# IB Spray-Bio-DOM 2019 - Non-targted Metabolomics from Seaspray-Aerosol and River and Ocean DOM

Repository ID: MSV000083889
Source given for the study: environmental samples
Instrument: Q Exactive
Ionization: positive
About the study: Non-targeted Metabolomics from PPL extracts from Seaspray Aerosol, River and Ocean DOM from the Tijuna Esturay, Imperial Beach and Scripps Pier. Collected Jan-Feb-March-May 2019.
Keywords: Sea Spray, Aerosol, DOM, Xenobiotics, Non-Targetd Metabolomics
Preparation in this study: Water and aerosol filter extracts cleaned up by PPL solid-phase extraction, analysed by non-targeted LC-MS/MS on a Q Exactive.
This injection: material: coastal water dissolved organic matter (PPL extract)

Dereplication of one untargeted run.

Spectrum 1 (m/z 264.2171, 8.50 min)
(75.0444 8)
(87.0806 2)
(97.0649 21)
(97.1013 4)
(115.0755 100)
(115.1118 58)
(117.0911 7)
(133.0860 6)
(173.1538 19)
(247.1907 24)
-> Likely formula C13H26O4 ([M+NH4]+, ion C13H30NO4+). Confidence 0.98.
Peak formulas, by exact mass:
  75.0444 C3H7O2+
  97.0649 C6H9O+
  97.1013 C7H13+
  115.0755 C6H11O2+
  115.1118 C7H15O+
  117.0911 C6H13O2+
  133.0860 C6H13O3+
  173.1538 C10H21O2+
  247.1907 C13H27O4+

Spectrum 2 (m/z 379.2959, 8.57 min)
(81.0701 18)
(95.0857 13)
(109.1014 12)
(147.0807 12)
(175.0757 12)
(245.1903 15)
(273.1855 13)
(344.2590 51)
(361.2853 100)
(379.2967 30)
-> Likely formula C22H38N2O3 ([M+H]+, ion C22H39N2O3+). Confidence 0.88.
Peak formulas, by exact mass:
  81.0701 C6H9+
  95.0857 C7H11+
  109.1014 C8H13+
  147.0807 C10H11O+
  175.0757 C11H11O2+
  245.1903 C17H25O+
  344.2590 C22H34NO2+
  361.2853 C22H37N2O2+
  379.2967 C22H39N2O3+ (precursor)

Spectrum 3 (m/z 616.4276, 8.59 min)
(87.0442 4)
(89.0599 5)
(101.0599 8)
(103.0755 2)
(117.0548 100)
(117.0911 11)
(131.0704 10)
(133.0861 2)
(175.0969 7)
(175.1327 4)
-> Likely formula C29H58O12 ([M+NH4]+, ion C29H62NO12+). Confidence 0.93.
Peak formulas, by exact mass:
  89.0599 C4H9O2+
  101.0599 C5H9O2+
  117.0548 C5H9O3+
  117.0911 C6H13O2+
  131.0704 C6H11O3+
  175.0969 C8H15O4+
  175.1327 C9H19O3+
Possible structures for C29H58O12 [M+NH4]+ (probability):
  CC(O)COC(C)COC(C)COC(C)COC(C)COC(C)COC(C)COC(C)COC(C)COCC(=O)O (in silico): 0.09
  CC(CO)OCC(C)OCC(C)OCC(C)OCC(C)OCC(C)OCC(C)OCC(C)OCC(C)OCC(=O)O (in silico): 0.04
  not listed: 0.87

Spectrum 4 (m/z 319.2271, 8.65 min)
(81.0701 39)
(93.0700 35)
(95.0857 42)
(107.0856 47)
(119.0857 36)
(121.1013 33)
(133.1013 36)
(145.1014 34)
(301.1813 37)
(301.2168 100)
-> Composition C20H31O3+; not identified further. Confidence 1.00.
Peak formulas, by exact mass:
  81.0701 C6H9+
  93.0700 C7H9+
  95.0857 C7H11+
  107.0856 C8H11+
  119.0857 C9H11+
  121.1013 C9H13+
  133.1013 C10H13+
  145.1014 C11H13+
  301.2168 C20H29O2+

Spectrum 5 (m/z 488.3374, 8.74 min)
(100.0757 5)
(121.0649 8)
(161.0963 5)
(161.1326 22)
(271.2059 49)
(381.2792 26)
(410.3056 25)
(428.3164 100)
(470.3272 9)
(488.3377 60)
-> Composition C29H46NO5+; not identified further. Class: Steroids and steroid derivatives. Confidence 1.00.
Peak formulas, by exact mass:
  100.0757 C5H10NO+
  121.0649 C8H9O+
  161.0963 C11H13O+
  161.1326 C12H17+
  271.2059 C19H27O+
  381.2792 C26H37O2+
  410.3056 C27H40NO2+
  428.3164 C27H42NO3+
  470.3272 C29H44NO4+
  488.3377 C29H46NO5+ (precursor)

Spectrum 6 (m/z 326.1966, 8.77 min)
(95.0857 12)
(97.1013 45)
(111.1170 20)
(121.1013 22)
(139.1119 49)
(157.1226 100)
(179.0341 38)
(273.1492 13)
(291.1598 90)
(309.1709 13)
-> Composition C17H28NO5+; not identified further. Confidence 0.99.
Peak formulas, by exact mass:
  95.0857 C7H11+
  97.1013 C7H13+
  111.1170 C8H15+
  121.1013 C9H13+
  139.1119 C9H15O+
  157.1226 C9H17O2+
  179.0341 C9H7O4+
  273.1492 C17H21O3+
  291.1598 C17H23O4+
  309.1709 C17H25O5+

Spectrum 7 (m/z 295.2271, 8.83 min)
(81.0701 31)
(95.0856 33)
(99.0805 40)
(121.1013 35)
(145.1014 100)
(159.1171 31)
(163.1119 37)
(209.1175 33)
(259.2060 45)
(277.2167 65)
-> Level 3: related to FA 18:2;O, with -H2 (-2.0157 Da). Likely C18H30O3, observed as [M+H]+. The formula is firmer than the structure.
Peak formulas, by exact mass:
  81.0701 C6H9+
  95.0856 C7H11+
  99.0805 C6H11O+
  121.1013 C9H13+
  145.1014 C11H13+
  159.1171 C12H15+
  163.1119 C11H15O+
  259.2060 C18H27O+
  277.2167 C18H29O2+

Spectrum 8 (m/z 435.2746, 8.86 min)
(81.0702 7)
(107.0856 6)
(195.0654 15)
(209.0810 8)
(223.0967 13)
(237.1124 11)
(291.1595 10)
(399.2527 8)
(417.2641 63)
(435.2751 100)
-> Composition C25H39O6+; not identified further. Confidence 1.00.
Peak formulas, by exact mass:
  81.0702 C6H9+
  107.0856 C8H11+
  195.0654 C10H11O4+
  209.0810 C11H13O4+
  223.0967 C12H15O4+
  237.1124 C13H17O4+
  291.1595 C17H23O4+
  399.2527 C25H35O4+
  417.2641 C25H37O5+
  435.2751 C25H39O6+ (precursor)

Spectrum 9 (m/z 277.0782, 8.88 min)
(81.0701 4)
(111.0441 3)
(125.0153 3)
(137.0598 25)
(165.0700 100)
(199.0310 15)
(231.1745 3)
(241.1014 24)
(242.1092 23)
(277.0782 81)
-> Composition C19H14Cl+; not identified further. Confidence 0.99.
Peak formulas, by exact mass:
  165.0700 C13H9+
  199.0310 C13H8Cl+
  241.1014 C19H13+
  242.1092 C19H14+•
  277.0782 C19H14Cl+ (precursor)

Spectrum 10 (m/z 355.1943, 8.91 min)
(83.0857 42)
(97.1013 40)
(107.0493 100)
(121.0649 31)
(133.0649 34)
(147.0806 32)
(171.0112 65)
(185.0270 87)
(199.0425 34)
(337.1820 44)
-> Tentative composition C19H31O4S+. Confidence 0.79.
Peak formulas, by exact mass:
  83.0857 C6H11+
  97.1013 C7H13+
  107.0493 C7H7O+
  121.0649 C8H9O+
  133.0649 C9H9O+
  147.0806 C10H11O+
  171.0112 C7H7O3S+
  185.0270 C8H9O3S+
  199.0425 C9H11O3S+

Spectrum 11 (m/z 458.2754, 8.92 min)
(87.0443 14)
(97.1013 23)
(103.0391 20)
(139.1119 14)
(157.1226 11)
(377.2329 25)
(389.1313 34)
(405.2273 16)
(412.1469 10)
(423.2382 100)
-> Likely formula C23H36O8 ([M+NH4]+, ion C23H40NO8+). Confidence 0.91.
Peak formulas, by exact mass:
  87.0443 C4H7O2+
  97.1013 C7H13+
  103.0391 C4H7O3+
  139.1119 C9H15O+
  157.1226 C9H17O2+
  377.2329 C22H33O5+
  405.2273 C23H33O6+
  423.2382 C23H35O7+

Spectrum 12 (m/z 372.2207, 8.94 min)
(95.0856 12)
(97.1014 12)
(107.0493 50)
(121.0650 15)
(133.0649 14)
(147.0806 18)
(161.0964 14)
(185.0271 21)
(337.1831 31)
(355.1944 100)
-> Composition C19H34NO4S+; not identified further. Confidence 0.98.
Peak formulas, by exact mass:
  95.0856 C7H11+
  97.1014 C7H13+
  107.0493 C7H7O+
  121.0650 C8H9O+
  133.0649 C9H9O+
  147.0806 C10H11O+
  161.0964 C11H13O+
  185.0271 C8H9O3S+
  337.1831 C19H29O3S+
  355.1944 C19H31O4S+

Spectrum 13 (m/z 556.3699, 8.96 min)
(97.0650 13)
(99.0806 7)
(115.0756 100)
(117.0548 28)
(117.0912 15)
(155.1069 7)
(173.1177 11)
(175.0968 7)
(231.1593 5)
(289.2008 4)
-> Likely formula C26H50O11 ([M+NH4]+, ion C26H54NO11+). Confidence 0.99.
Peak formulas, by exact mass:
  97.0650 C6H9O+
  99.0806 C6H11O+
  115.0756 C6H11O2+
  117.0548 C5H9O3+
  117.0912 C6H13O2+
  155.1069 C9H15O2+
  173.1177 C9H17O3+
  175.0968 C8H15O4+
  231.1593 C12H23O4+

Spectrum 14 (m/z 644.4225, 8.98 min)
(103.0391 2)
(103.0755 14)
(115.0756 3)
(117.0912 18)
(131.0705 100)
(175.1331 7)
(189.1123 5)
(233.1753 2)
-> Likely formula C30H58O13 ([M+NH4]+, ion C30H62NO13+). Class: Carboxylic acids and derivatives. Confidence 0.98.
Peak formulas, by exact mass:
  103.0755 C5H11O2+
  117.0912 C6H13O2+
  131.0705 C6H11O3+
  175.1331 C9H19O3+
  189.1123 C9H17O4+

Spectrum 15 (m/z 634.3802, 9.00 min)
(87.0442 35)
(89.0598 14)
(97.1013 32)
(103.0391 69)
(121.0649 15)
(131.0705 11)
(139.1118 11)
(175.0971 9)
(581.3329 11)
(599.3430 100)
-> Likely formula C31H52O12 ([M+NH4]+, ion C31H56NO12+). Confidence 0.99.
Peak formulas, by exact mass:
  87.0442 C4H7O2+
  89.0598 C4H9O2+
  97.1013 C7H13+
  103.0391 C4H7O3+
  121.0649 C8H9O+
  131.0705 C6H11O3+
  139.1118 C9H15O+
  175.0971 C8H15O4+
  581.3329 C31H49O10+
  599.3430 C31H51O11+

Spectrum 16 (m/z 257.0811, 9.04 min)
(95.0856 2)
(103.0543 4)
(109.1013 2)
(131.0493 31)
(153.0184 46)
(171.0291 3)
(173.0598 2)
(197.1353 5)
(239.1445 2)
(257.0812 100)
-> Formula C15H12O4, ion [M+H]+. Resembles Pinocembrin (O=C1CC(c2ccccc2)Oc2cc(O)cc(O)c21) but not peak for peak; possibly an isomer. Class: Phenylpropanoids and polyketides / Flavonoids.
Peak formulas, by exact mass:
  103.0543 C8H7+
  131.0493 C9H7O+
  153.0184 C7H5O4+
  173.0598 C11H9O2+
  257.0812 C15H13O4+ (precursor)

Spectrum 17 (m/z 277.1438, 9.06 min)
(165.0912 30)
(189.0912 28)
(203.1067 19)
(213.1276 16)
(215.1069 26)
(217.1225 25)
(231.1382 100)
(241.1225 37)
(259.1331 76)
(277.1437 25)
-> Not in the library, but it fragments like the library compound (CC(C(=O)O)=C1CCC2(C)CCC(=O)C(C)C2C1=O) offset by +12.0000 = +C. Ion C16H21O4+, neutral C16H20O4. Treat the relationship as a lead only.
Peak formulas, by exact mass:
  189.0912 C12H13O2+
  203.1067 C13H15O2+
  213.1276 C15H17O+
  217.1225 C14H17O2+
  231.1382 C15H19O2+
  241.1225 C16H17O2+
  259.1331 C16H19O3+
  277.1437 C16H21O4+ (precursor)

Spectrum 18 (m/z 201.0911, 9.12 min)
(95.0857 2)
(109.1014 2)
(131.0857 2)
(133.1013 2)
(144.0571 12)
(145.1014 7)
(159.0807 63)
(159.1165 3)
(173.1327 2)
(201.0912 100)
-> Composition C13H13O2+; not identified further. Class: Naphthalenes. Confidence 1.00.
Peak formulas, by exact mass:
  144.0571 C10H8O+•
  145.1014 C11H13+
  159.0807 C11H11O+
  201.0912 C13H13O2+ (precursor)

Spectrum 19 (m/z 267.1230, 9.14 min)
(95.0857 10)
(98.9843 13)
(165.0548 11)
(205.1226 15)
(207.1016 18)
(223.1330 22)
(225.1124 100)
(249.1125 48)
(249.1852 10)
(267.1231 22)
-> Composition C14H19O5+; not identified further. Confidence 0.99.
Peak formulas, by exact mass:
  95.0857 C7H11+
  165.0548 C9H9O3+
  205.1226 C13H17O2+
  207.1016 C12H15O3+
  223.1330 C13H19O3+
  225.1124 C12H17O4+
  249.1125 C14H17O4+
  267.1231 C14H19O5+ (precursor)

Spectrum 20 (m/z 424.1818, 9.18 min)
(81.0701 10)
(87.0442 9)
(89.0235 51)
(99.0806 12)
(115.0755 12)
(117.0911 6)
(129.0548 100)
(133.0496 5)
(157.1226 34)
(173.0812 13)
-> Likely formula C17H26O11 ([M+NH4]+, ion C17H30NO11+). Class: Carboxylic acids and derivatives. Confidence 0.79.
Peak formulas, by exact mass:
  81.0701 C6H9+
  87.0442 C4H7O2+
  89.0235 C3H5O3+
  99.0806 C6H11O+
  115.0755 C6H11O2+
  117.0911 C6H13O2+
  129.0548 C6H9O3+
  133.0496 C5H9O4+
  157.1226 C9H17O2+
  173.0812 C8H13O4+
Possible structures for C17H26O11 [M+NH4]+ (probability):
  C=CCOC(=O)OCCOCCOC(=O)OCCOCCOC(=O)OCC=C (in silico): 0.14
  not listed: 0.86

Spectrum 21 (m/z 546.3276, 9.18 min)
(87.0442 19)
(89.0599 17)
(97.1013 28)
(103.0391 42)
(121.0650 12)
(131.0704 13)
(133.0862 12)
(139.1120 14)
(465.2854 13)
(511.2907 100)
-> Likely formula C27H44O10 ([M+NH4]+, ion C27H48NO10+). Confidence 0.98.
Peak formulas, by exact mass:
  87.0442 C4H7O2+
  89.0599 C4H9O2+
  97.1013 C7H13+
  103.0391 C4H7O3+
  121.0650 C8H9O+
  131.0704 C6H11O3+
  133.0862 C6H13O3+
  139.1120 C9H15O+
  465.2854 C26H41O7+
  511.2907 C27H43O9+

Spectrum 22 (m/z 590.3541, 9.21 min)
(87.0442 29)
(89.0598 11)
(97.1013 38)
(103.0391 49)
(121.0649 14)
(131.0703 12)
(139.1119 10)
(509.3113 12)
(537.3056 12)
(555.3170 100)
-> Likely formula C29H48O11 ([M+NH4]+, ion C29H52NO11+). Confidence 0.99.
Peak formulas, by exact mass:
  87.0442 C4H7O2+
  89.0598 C4H9O2+
  97.1013 C7H13+
  103.0391 C4H7O3+
  121.0649 C8H9O+
  131.0703 C6H11O3+
  139.1119 C9H15O+
  509.3113 C28H45O8+
  537.3056 C29H45O9+
  555.3170 C29H47O10+

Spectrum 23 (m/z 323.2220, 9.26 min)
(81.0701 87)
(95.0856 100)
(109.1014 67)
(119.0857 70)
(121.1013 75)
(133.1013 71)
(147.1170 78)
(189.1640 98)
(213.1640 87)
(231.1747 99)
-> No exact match. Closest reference: Normethandrone, CC1(O)CCC2C3CCC4=CC(=O)CCC4C3CCC21C ([M+H]+ 289.2162), shifted by +34.0055 (+H2O2). Likely C19H30O4, observed as [M+H]+. The scaffold is a hypothesis.
Peak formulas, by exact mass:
  81.0701 C6H9+
  95.0856 C7H11+
  109.1014 C8H13+
  119.0857 C9H11+
  121.1013 C9H13+
  133.1013 C10H13+
  147.1170 C11H15+
  213.1640 C16H21+
  231.1747 C16H23O+

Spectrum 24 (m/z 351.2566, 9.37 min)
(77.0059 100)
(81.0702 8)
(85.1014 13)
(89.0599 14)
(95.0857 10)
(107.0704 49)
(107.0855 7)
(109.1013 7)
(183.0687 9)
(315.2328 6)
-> Tentative composition C18H39O4S+. Confidence 0.56.
Peak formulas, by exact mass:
  77.0059 C2H5OS+
  81.0702 C6H9+
  85.1014 C6H13+
  95.0857 C7H11+
  107.0704 C4H11O3+
  107.0855 C8H11+
  109.1013 C8H13+
  183.0687 C6H15O4S+

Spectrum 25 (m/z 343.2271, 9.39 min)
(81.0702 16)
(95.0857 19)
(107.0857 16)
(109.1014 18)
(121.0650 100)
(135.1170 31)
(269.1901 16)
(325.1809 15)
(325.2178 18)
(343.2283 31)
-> Composition C22H31O3+; not identified further. Class: Steroids and steroid derivatives. Confidence 1.00.
Peak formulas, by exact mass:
  81.0702 C6H9+
  95.0857 C7H11+
  107.0857 C8H11+
  109.1014 C8H13+
  121.0650 C8H9O+
  135.1170 C10H15+
  269.1901 C19H25O+
  343.2283 C22H31O3+ (precursor)

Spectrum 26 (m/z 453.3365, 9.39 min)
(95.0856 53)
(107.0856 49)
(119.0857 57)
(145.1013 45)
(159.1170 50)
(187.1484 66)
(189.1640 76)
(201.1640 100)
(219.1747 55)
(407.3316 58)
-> Composition C30H45O3+; not identified further. Class: Prenol lipids. Confidence 1.00.
Peak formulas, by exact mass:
  95.0856 C7H11+
  107.0856 C8H11+
  119.0857 C9H11+
  145.1013 C11H13+
  159.1170 C12H15+
  187.1484 C14H19+
  189.1640 C14H21+
  201.1640 C15H21+
  219.1747 C15H23O+
  407.3316 C29H43O+

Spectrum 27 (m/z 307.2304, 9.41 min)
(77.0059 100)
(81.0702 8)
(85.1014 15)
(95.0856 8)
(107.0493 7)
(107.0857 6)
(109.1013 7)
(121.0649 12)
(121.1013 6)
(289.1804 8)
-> Formula only (level 4): C16H34O3S, [M+H]+.
Peak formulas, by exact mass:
  77.0059 C2H5OS+
  81.0702 C6H9+
  85.1014 C6H13+
  95.0856 C7H11+
  107.0857 C8H11+
  109.1013 C8H13+
  121.1013 C9H13+

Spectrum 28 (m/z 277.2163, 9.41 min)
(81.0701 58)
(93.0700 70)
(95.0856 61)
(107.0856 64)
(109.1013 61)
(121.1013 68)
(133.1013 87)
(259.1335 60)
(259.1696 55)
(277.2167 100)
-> Composition C18H29O2+; not identified further. Confidence 1.00.
Peak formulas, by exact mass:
  81.0701 C6H9+
  93.0700 C7H9+
  95.0856 C7H11+
  107.0856 C8H11+
  109.1013 C8H13+
  121.1013 C9H13+
  133.1013 C10H13+
  277.2167 C18H29O2+ (precursor)

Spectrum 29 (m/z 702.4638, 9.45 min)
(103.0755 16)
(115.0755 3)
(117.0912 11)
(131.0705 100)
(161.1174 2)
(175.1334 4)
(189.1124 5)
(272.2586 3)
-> Likely formula C33H64O14 ([M+NH4]+, ion C33H68NO14+). Class: Carboxylic acids and derivatives. Confidence 0.90.
Peak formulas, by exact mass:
  103.0755 C5H11O2+
  117.0912 C6H13O2+
  131.0705 C6H11O3+
  175.1334 C9H19O3+
  189.1124 C9H17O4+

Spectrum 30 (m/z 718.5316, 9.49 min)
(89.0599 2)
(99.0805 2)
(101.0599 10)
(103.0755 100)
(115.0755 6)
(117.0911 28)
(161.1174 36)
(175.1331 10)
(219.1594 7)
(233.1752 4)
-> Likely formula C35H72O13 ([M+NH4]+, ion C35H76NO13+). Confidence 0.90.
Peak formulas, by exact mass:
  101.0599 C5H9O2+
  103.0755 C5H11O2+
  115.0755 C6H11O2+
  117.0911 C6H13O2+
  161.1174 C8H17O3+
  175.1331 C9H19O3+
  219.1594 C11H23O4+
Possible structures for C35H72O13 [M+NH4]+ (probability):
  CC(O)COC(C)COC(C)COC(C)COC(C)COC(C)COC(C)COC(C)COC(C)COC(C)COC(C)COCCO (in silico): 0.13
  CC(CO)OCC(C)OCC(C)OCC(C)OCC(C)OCC(C)OCC(C)OCC(C)OCC(C)OCC(C)OCC(C)OCCO (in silico): 0.05
  not listed: 0.82
